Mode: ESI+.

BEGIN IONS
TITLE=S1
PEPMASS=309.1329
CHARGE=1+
119.0857 27 C9H11+
189.0899 27
195.1013 41 C11H15O3+
197.0807 73 C10H13O4+
199.0749 53 C13H11O2+
203.1068 32 C13H15O2+
217.0860 53 C13H13O3+ (C3H8O3 lost)
231.1014 100 C14H15O3+ (C2H6O3 lost)
259.0963 52 C15H15O4+ (CH6O2 lost)
263.1281 65 C15H19O4+ (CH2O2 lost)
273.1118 40 C16H17O4+ (2 H2O lost)
291.1230 80 C16H19O5+ (H2O lost)
291.1587 31
309.1330 27 C16H21O6+ (precursor)
END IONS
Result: Composition C16H21O6+; not identified further. Confidence 1.00. Observed at 7.2 min.

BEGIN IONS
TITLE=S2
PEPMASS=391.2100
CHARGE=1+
81.0706 4
93.0703 2
95.0497 2
105.0701 2
109.0651 5 C7H9O+
119.0856 2
137.0598 2
145.1013 2
149.0234 100 C8H5O3+
167.0339 8 C8H7O4+
181.1221 2
373.1628 2
373.2049 4
391.2098 29 C22H31O6+ (precursor)
END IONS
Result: C22H31O6+; most likely C22H30O6 as [M+H]+. No structure assigned. Confidence 0.91. Observed at 6.9 min.

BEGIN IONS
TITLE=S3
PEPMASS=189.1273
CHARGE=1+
105.0702 11 C8H9+ (C5H8O lost)
119.0858 18 C9H11+ (C4H6O lost)
131.0854 5 C10H11+ (C3H6O lost)
133.1010 8 C10H13+ (C3H4O lost)
143.0852 8 C11H11+ (C2H6O lost)
145.1011 14 C11H13+ (C2H4O lost)
147.0804 19 C10H11O+ (C3H6 lost)
147.1166 15 C11H15+ (C2H2O lost)
156.0934 18 C12H12+•
159.1169 8 C12H15+ (CH2O lost)
161.0963 12 C11H13O+ (C2H4 lost)
171.1167 41 C13H15+ (H2O lost)
174.1036 10 C12H14O+•
189.1273 100 C13H17O+ (precursor)
END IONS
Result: Composition C13H17O+; not identified further. Confidence 1.00. Observed at 7.1 min.

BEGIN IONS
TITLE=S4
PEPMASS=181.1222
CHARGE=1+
83.0497 4 C5H7O+ (C6H10O lost)
93.0704 5 C7H9+ (C4H8O2 lost)
97.0652 3 C6H9O+ (C5H8O lost)
107.0860 5 C8H11+ (C3H6O2 lost)
121.0651 3 C8H9O+ (C3H8O lost)
121.1014 10 C9H13+ (C2H4O2 lost)
123.0806 10 C8H11O+ (C3H6O lost)
125.0599 9 C7H9O2+ (C4H8 lost)
135.0806 4 C9H11O+ (C2H6O lost)
135.1170 4 C10H15+ (CH2O2 lost)
139.1117 9 C9H15O+ (C2H2O lost)
145.1012 6 C11H13+ (2 H2O lost)
163.1118 13 C11H15O+ (H2O lost)
181.1223 100 C11H17O2+ (precursor)
END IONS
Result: Composition C11H17O2+; not identified further. Confidence 1.00. Observed at 7.1 min.

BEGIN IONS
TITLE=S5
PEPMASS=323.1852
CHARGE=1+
81.0703 13 C6H9+
109.0652 19 C7H9O+
119.0858 13 C9H11+
137.0598 85 C8H9O2+
175.1118 46 C12H15O+
193.1223 62 C12H17O2+
219.0341 13
235.1315 14
259.1697 13 C17H23O2+ (CH2O2 + H2O lost)
287.1641 16 C18H23O3+ (2 H2O lost)
305.1374 13
305.1744 24 C18H25O4+ (H2O lost)
305.2111 23
323.1839 100 C18H27O5+ (precursor)
END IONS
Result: Composition C18H27O5+; not identified further. Confidence 0.98. Observed at 6.8 min.

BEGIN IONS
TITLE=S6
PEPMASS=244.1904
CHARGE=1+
81.0704 8 C6H9+
83.0860 6 C6H11+
93.0703 3
95.0860 7 C7H11+
97.1016 5 C7H13+
107.0858 6 C8H11+
121.1013 5 C9H13+
163.1480 14 C12H19+ (CH7NO3 lost)
173.1325 5 C13H17+ (H9NO3 lost)
180.1745 30 C12H22N+ (CH2O2 + H2O lost)
181.1585 6 C12H21O+ (CH5NO2 lost)
198.1850 5 C12H24NO+ (CH2O2 lost)
208.1694 11 C13H22NO+ (2 H2O lost)
226.1799 100 C13H24NO2+ (H2O lost)
END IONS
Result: C13H26NO3+; most likely C13H25NO3 as [M+H]+. No structure assigned. Confidence 0.99. Observed at 7.3 min.
Structure candidates for C13H25NO3 [M+H]+, most likely first: 13-amino-13-oxotridecanoic acid, NC(=O)CCCCCCCCCCCC(=O)O (in silico): 21%; something else: 79%

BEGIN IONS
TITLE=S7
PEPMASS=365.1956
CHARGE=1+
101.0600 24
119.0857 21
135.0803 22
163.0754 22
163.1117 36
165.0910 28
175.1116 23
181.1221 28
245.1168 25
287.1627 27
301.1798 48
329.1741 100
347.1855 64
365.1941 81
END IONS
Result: Not annotated. Observed at 6.7 min.

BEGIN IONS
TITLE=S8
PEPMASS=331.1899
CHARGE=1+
85.0290 31 C4H5O2+
93.0704 29 C7H9+
105.0702 23 C8H9+
113.0237 39 C5H5O3+
119.0858 38 C9H11+
121.1015 41 C9H13+
145.1012 30 C11H13+
149.0960 52 C10H13O+
157.1013 31 C12H13+
159.1171 26 C12H15+
167.1068 33 C10H15O2+
185.1325 43 C14H17+
313.1802 38 C20H25O3+ (H2O lost)
331.1902 100 C20H27O4+ (precursor)
END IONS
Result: Composition C20H27O4+; not identified further. Confidence 1.00. Observed at 7.0 min.

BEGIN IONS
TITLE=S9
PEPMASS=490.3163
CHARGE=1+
81.0340 3
81.0704 4 C6H9+
82.0658 2
91.0548 3
93.0705 6 C7H9+
95.0497 2
105.0704 2
109.0654 3
110.0968 84 C7H12N+
150.1278 2
416.3163 8 C26H42NO3+ (C2H2O3 lost)
462.3214 2
472.3058 39 C28H42NO5+ (H2O lost)
490.3163 100 C28H44NO6+ (precursor)
END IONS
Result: Composition C28H44NO6+; not identified further. Confidence 1.00. Observed at 7.1 min.

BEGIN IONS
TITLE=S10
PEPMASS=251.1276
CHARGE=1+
83.0862 9 C6H11+
95.0497 21 C6H7O+
107.0860 12 C8H11+
125.0236 28 C6H5O3+
149.0961 12 C10H13O+
163.1119 9 C11H15O+ (C3H4O3 lost)
167.0703 11 C9H11O3+ (C5H8O lost)
191.1066 10 C12H15O2+ (C2H4O2 lost)
193.0859 31 C11H13O3+ (C3H6O lost)
205.1223 10 C13H17O2+ (CH2O2 lost)
209.1173 37 C12H17O3+ (C2H2O lost)
233.1169 14 C14H17O3+ (H2O lost)
233.1538 14
251.1269 100 C14H19O4+ (precursor)
END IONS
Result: Composition C14H19O4+; not identified further. Confidence 1.00. Observed at 6.9 min.

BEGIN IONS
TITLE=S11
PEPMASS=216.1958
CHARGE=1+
81.0705 32 C6H9+
83.0861 45 C6H11+
93.0704 17 C7H9+
95.0860 22 C7H11+
97.0653 18 C6H9O+
97.1017 37 C7H13+
107.0859 32 C8H11+
109.1015 11 C8H13+
111.0808 18 C7H11O+
121.1014 29 C9H13+ (C3H13NO2 lost)
125.0963 15
163.1481 100 C12H19+ (2 H2O + NH3 lost)
181.1586 51 C12H21O+ (H2O + NH3 lost)
198.1852 23 C12H24NO+ (H2O lost)
END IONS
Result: Composition C12H26NO2+; not identified further. Confidence 1.00. Observed at 6.7 min.

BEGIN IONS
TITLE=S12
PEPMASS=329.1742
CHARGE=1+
81.0705 12 C6H9+
93.0704 10 C7H9+
113.0602 11 C6H9O2+
119.0860 10 C9H11+
133.1012 10 C10H13+
135.1171 16 C10H15+
145.1011 12 C11H13+
157.1007 11 C12H13+
265.1574 18
269.1538 23 C18H21O2+ (C2H4O2 lost)
283.1695 17 C19H23O2+ (CH2O2 lost)
293.1509 13
311.1645 27 C20H23O3+ (H2O lost)
329.1735 100 C20H25O4+ (precursor)
END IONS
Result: Composition C20H25O4+; not identified further. Confidence 1.00. Observed at 7.3 min.
Structure candidates for C20H24O4 [M+H]+, most likely first: Crocetin, CC(C=CC=C(C)C(=O)O)=CC=CC=C(C)C=CC=C(C)C(=O)O: 12%; something else: 88%

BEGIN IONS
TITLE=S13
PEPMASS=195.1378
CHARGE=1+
93.0704 30 C7H9+
107.0860 19 C8H11+ (C4H8O2 lost)
121.1014 100 C9H13+ (C3H6O2 lost)
123.0807 17 C8H11O+ (C4H8O lost)
135.0805 13 C9H11O+ (C3H8O lost)
135.1169 21 C10H15+ (C2H4O2 lost)
137.0961 28 C9H13O+ (C3H6O lost)
149.0959 14 C10H13O+ (C2H6O lost)
153.0912 12 C9H13O2+ (C3H6 lost)
159.1169 20 C12H15+ (2 H2O lost)
163.0390 33
177.0913 13
177.1274 44 C12H17O+ (H2O lost)
195.1382 71 C12H19O2+ (precursor)
END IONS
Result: Composition C12H19O2+; not identified further. Confidence 1.00. Observed at 6.9 min.

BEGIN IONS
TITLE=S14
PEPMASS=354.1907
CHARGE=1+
177.0912 13 C11H13O2+
205.0862 9 C12H13O3+
231.1375 7 C15H19O2+
245.1534 9 C16H21O2+
255.1380 15 C17H19O2+ (CH9NO4 lost)
259.1331 6 C16H19O3+ (C2H9NO3 lost)
273.1487 45 C17H21O3+ (CH7NO3 lost)
277.1437 17 C16H21O4+ (C2H7NO2 lost)
283.1330 12 C18H19O3+ (H9NO3 lost)
291.1594 15 C17H23O4+ (CH5NO2 lost)
301.1436 100 C18H21O4+ (2 H2O + NH3 lost)
319.1541 54 C18H23O5+ (H2O + NH3 lost)
336.2238 6
337.1643 55 C18H25O6+ (NH3 lost)
END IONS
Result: C18H28NO6+; most likely C18H24O6 as [M+NH4]+. No structure assigned. Confidence 0.99. Observed at 6.7 min.

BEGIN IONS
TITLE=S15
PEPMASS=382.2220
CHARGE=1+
109.1016 23 C8H13+
149.0595 28 C9H9O2+
191.0703 20 C11H11O3+
227.1066 21
265.1584 19 C19H21O+
273.1123 37
283.1688 20 C19H23O2+ (CH9NO4 lost)
287.1644 20 C18H23O3+ (C2H9NO3 lost)
293.1535 30 C20H21O2+ (H11NO4 lost)
301.1801 18 C19H25O3+ (CH7NO3 lost)
311.1639 67 C20H23O3+ (H9NO3 lost)
329.1744 50 C20H25O4+ (2 H2O + NH3 lost)
347.1852 100 C20H27O5+ (H2O + NH3 lost)
365.1964 48 C20H29O6+ (NH3 lost)
END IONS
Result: C20H32NO6+; most likely C20H28O6 as [M+NH4]+. No structure assigned. Confidence 0.97. Observed at 7.4 min.

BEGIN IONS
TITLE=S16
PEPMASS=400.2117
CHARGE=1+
81.0705 26 C6H9+
91.0547 52 C7H7+
109.0652 100 C7H9O+
120.0810 25 C8H10N+
129.0702 21 C10H9+
131.0857 24 C10H11+
135.0805 25 C9H11O+
149.0959 21 C10H13O+
155.0854 66 C12H11+
169.1009 21 C13H13+
178.0864 22 C10H12NO2+
197.0961 25 C14H13O+
289.1606 25
382.2021 67 C23H28NO4+ (H2O lost)
END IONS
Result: Composition C23H30NO5+; not identified further. Confidence 0.93. Observed at 7.1 min.

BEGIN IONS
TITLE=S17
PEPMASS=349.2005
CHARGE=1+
81.0704 14 C6H9+
93.0702 14 C7H9+
105.0702 14 C8H9+
107.0858 17 C8H11+
109.0649 20 C7H9O+
121.1015 14 C9H13+
125.0963 14 C8H13O+
135.0805 15 C9H11O+
149.0961 14 C10H13O+
207.1013 37 C12H15O3+
313.1803 18 C20H25O3+ (2 H2O lost)
331.1530 16
331.1906 42 C20H27O4+ (H2O lost)
349.1996 100 C20H29O5+ (precursor)
END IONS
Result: Composition C20H29O5+; not identified further. Confidence 1.00. Observed at 7.4 min.

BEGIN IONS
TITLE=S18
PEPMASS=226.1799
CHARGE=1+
81.0704 26 C6H9+
83.0861 21 C6H11+
93.0703 11 C7H9+
95.0860 21 C7H11+
97.1016 15 C7H13+
107.0859 18 C8H11+
121.1013 17 C9H13+
163.1480 34 C12H19+ (CH5NO2 lost)
173.1324 10 C13H17+ (2 H2O + NH3 lost)
180.1746 76 C12H22N+ (CH2O2 lost)
181.1586 13 C12H21O+ (CH3NO lost)
198.1851 9
208.1694 16 C13H22NO+ (H2O lost)
226.1800 100 C13H24NO2+ (precursor)
END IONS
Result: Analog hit: Brassylic acid | O=C(O)CCCCCCCCCCCC(=O)O | [M+H-H2O]+ | delta -0.9840 | +HN -O. Ion formula C13H24NO2+. Reads as O replaced by NH (such as acid to amide). The formula is firmer than the structure. Observed at 7.3 min.

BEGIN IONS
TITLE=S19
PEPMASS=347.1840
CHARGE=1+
105.0703 9 C8H9+
119.0858 8 C9H11+
135.0802 8 C9H11O+
145.1015 10 C11H13+
157.1009 17 C12H13+
175.1116 9 C12H15O+
203.1066 11 C13H15O2+
269.1537 9 C18H21O2+ (C2H6O3 lost)
283.1694 13 C19H23O2+ (CH2O2 + H2O lost)
301.1795 10 C19H25O3+ (CH2O2 lost)
311.1635 15 C20H23O3+ (2 H2O lost)
329.1745 23 C20H25O4+ (H2O lost)
332.1441 14
347.1855 100 C20H27O5+ (precursor)
END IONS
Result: Composition C20H27O5+; not identified further. Confidence 1.00. Observed at 6.7 min.

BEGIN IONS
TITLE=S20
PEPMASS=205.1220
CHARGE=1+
87.0446 52 C4H7O2+
105.0703 10 C8H9+
119.0859 12 C9H11+ (C4H6O2 lost)
121.1012 12 C9H13+ (C4H4O2 lost)
131.0858 11 C10H11+ (C3H6O2 lost)
145.1009 21 C11H13+ (C2H4O2 lost)
147.0803 21 C10H11O+ (C3H6O lost)
149.0601 10 C9H9O2+ (C4H8 lost)
159.0807 11 C11H11O+ (C2H6O lost)
159.1168 23 C12H15+ (CH2O2 lost)
163.1117 15 C11H15O+ (C2H2O lost)
177.1274 41 C12H17O+ (CO lost)
187.1116 15 C13H15O+ (H2O lost)
205.1221 100 C13H17O2+ (precursor)
END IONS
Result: Composition C13H17O2+; not identified further. Confidence 0.99. Observed at 7.3 min.

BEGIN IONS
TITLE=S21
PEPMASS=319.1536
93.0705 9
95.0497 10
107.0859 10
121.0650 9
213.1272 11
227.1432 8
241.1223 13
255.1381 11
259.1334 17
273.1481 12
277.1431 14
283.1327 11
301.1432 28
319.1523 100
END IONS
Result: No annotation. Observed at 6.9 min.

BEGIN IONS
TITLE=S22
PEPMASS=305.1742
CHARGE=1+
81.0705 32 C6H9+
93.0704 17 C7H9+
107.0861 17 C8H11+
109.0652 26 C7H9O+
151.0753 19 C9H11O2+
159.1167 16 C12H15+
173.0961 21 C12H13O+
201.1277 22 C14H17O+
229.1216 18
245.1532 20 C16H21O2+ (C2H4O2 lost)
247.1325 19 C15H19O3+ (C3H6O lost)
269.1540 17 C18H21O2+ (2 H2O lost)
287.1644 50 C18H23O3+ (H2O lost)
305.1743 100 C18H25O4+ (precursor)
END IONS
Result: Composition C18H25O4+; not identified further. Confidence 1.00. Observed at 7.3 min.

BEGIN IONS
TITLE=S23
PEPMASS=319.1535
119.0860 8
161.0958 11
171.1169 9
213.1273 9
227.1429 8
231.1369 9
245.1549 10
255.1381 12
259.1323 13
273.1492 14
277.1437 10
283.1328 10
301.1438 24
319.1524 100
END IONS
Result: Unknown. Observed at 6.8 min.

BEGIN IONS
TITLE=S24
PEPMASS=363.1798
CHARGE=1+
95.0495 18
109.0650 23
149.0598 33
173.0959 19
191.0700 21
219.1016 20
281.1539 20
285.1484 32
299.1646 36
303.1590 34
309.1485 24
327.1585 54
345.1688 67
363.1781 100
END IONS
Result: Unknown. Observed at 7.4 min.

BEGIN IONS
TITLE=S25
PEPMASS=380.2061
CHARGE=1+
149.0597 17 C9H9O2+
179.1065 14 C11H15O2+
191.0702 17 C11H11O3+
261.1118 14 C15H17O4+
281.1530 13 C19H21O2+ (CH9NO4 lost)
285.1478 18
287.1274 17 C17H19O4+ (C3H11NO2 lost)
299.1638 22 C19H23O3+ (CH7NO3 lost)
303.1588 11 C18H23O4+ (C2H7NO2 lost)
309.1481 16 C20H21O3+ (H9NO3 lost)
317.1747 12 C19H25O4+ (CH5NO2 lost)
327.1593 43 C20H23O4+ (2 H2O + NH3 lost)
345.1694 100 C20H25O5+ (H2O + NH3 lost)
363.1800 57 C20H27O6+ (NH3 lost)
END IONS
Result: C20H30NO6+; most likely C20H26O6 as [M+NH4]+. No structure assigned. Confidence 0.99. Observed at 7.4 min.

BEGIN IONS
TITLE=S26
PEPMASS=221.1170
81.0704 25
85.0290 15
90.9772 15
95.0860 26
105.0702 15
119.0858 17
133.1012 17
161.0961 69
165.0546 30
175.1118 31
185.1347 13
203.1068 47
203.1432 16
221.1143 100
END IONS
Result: Unknown. Observed at 6.7 min.

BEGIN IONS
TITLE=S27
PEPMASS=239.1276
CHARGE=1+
93.0704 13 C7H9+
105.0339 23
105.0702 8 C8H9+
107.0859 27 C8H11+
121.0648 9 C8H9O+
123.0806 18 C8H11O+
133.1013 33 C10H13+
135.1170 21 C10H15+
137.0597 8 C8H9O2+
161.0961 34 C11H13O+ (C2H6O3 lost)
163.0754 21 C10H11O2+ (C3H8O2 lost)
179.1067 100 C11H15O2+ (C2H4O2 lost)
221.1166 8 C13H17O3+ (H2O lost)
239.1274 23 C13H19O4+ (precursor)
END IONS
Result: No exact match. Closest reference: Loliolide, CC1(C)CC(O)CC2(C)OC(=O)C=C12 ([M+H]+ 197.1172), shifted by +42.0106 (+C2H2O). Likely C13H18O4, observed as [M+H]+. Most simply an acetyl group added, position undetermined. The formula is firmer than the structure. Observed at 7.2 min.

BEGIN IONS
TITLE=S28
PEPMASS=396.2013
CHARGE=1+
95.0496 17 C6H7O+
161.0964 19 C11H13O+
179.1071 20 C11H15O2+
243.1012 19
301.1428 15 C18H21O4+ (C2H9NO3 lost)
315.1599 25 C19H23O4+ (CH7NO3 lost)
321.1333 20 C17H21O6+ (C3H9NO lost)
325.1432 25 C20H21O4+ (H9NO3 lost)
333.1685 15
343.1539 39 C20H23O5+ (2 H2O + NH3 lost)
355.1169 19
361.1646 100 C20H25O6+ (H2O + NH3 lost)
379.1745 69 C20H27O7+ (NH3 lost)
396.2069 18 C20H30NO7+ (precursor)
END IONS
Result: C20H30NO7+; most likely C20H26O7 as [M+NH4]+. No structure assigned. Confidence 0.97. Observed at 6.9 min.

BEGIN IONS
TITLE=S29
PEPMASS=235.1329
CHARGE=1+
85.0290 10 C4H5O2+
95.0860 7 C7H11+
105.0702 6 C8H9+
119.0858 9 C9H11+
123.0443 14 C7H7O2+
133.1012 7 C10H13+
149.0962 5 C10H13O+ (C4H6O2 lost)
157.1013 10 C12H13+ (C2H6O3 lost)
161.0961 15 C11H13O+ (C3H6O2 lost)
175.1116 13 C12H15O+ (C2H4O2 lost)
189.1274 9 C13H17O+ (CH2O2 lost)
203.1066 83 C13H15O2+ (CH4O lost)
217.1223 7 C14H17O2+ (H2O lost)
235.1318 100 C14H19O3+ (precursor)
END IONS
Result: Composition C14H19O3+; not identified further. Confidence 1.00. Observed at 6.7 min.

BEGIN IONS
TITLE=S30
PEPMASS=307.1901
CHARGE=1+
81.0706 14 C6H9+
109.0651 20 C7H9O+
119.0858 13 C9H11+
123.0807 18 C8H11O+
133.1014 13 C10H13+
151.0754 100 C9H11O2+
171.1170 23 C13H15+
189.1274 33 C13H17O+
207.1378 43 C13H19O2+
231.1380 13 C15H19O2+ (C3H8O2 lost)
271.1694 15 C18H23O2+ (2 H2O lost)
289.1432 17
289.1795 30 C18H25O3+ (H2O lost)
307.1899 75 C18H27O4+ (precursor)
END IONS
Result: Composition C18H27O4+; not identified further. Confidence 1.00. Observed at 7.0 min.

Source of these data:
Source given for the study: environmental samples
Instrument: Q Exactive
Method: positive mode
Material: seawater dissolved organic matter
Extract: PPL solid-phase extraction
Dataset: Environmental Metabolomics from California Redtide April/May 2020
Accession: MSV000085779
